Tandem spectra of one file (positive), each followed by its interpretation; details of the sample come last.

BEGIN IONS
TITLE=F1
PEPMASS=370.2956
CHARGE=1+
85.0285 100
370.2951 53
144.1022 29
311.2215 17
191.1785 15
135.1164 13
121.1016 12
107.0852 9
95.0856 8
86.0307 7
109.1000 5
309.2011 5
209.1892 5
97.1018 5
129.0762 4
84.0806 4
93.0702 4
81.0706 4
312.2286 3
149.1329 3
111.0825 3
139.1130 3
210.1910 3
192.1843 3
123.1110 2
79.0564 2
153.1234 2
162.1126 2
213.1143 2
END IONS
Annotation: Peaks explained: 311.2215 C18H31O4+, 191.1785 C14H23+, 144.1022 C7H14NO2+, 135.1164 C10H15+, 121.1016 C9H13+, 85.0285 C4H5O2+. Fragments are those of a acylcarnitine. Mass fits CAR 14:1, C21H39NO4, as [M+H]+. Elutes at 183 s.

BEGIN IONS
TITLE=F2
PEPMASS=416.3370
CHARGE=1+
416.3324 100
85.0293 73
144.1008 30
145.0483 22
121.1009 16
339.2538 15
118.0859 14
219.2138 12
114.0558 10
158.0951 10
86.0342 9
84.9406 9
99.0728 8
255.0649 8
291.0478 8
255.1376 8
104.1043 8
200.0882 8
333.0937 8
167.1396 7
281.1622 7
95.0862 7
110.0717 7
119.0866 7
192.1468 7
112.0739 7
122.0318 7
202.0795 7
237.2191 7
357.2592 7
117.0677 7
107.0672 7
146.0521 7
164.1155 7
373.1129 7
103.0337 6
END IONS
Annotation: Fragment formulas: 121.1009 C9H13+, 85.0293 C4H5O2+. Lipid: CAR 16:0;O (C23H45NO5, [M+H]+). Elutes at 198 s.

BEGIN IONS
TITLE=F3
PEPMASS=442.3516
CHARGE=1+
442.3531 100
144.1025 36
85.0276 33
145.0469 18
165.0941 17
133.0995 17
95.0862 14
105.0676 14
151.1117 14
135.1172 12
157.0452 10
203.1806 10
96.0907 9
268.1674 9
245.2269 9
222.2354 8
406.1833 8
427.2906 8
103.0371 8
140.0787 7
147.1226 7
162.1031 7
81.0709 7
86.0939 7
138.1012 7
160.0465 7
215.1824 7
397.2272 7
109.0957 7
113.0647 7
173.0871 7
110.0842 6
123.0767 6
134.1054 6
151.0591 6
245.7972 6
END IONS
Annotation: Fragments: 151.1117 C10H15O+, 144.1025 C7H14NO2+, 95.0862 C7H11+, 85.0276 C4H5O2+. Lipid: CAR 18:1;O (C25H47NO5, [M+H]+). Elutes at 209 s.

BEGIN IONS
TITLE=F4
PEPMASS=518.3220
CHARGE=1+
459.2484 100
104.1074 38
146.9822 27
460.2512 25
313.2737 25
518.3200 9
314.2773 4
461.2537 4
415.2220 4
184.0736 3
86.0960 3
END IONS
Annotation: Assigned ions: 459.2484 C21H41NaO7P+, 313.2737 C19H37O3+, 146.9822 C2H5NaO4P+, 104.1074 C5H14NO+. Level 3: C24H50NO7P | [M+Na]+ | LPC 16:0 or isomer. Class: lysophosphatidylcholine. Elutes at 218 s.

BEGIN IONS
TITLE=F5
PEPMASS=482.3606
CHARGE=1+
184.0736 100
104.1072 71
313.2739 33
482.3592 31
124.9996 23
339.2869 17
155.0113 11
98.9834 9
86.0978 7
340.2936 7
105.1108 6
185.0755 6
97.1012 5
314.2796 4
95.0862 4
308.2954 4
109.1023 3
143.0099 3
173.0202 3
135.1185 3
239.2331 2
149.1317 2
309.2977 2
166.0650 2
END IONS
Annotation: Characteristic ions: 184.0736 phosphocholine head group, 104.1072 choline. Tentative: LPC O-16:0 (C24H52NO6P, [M+H]+). Compound class: ether lysophosphatidylcholine. Elutes at 228 s.

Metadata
Source: Mus musculus
Mass spectrometer: impact
This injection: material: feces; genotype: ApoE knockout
Project: ApoE-Knockout Mice Hypoxia Antibiotics
Keywords: Fecal, Mouse, Hypoxia
MassIVE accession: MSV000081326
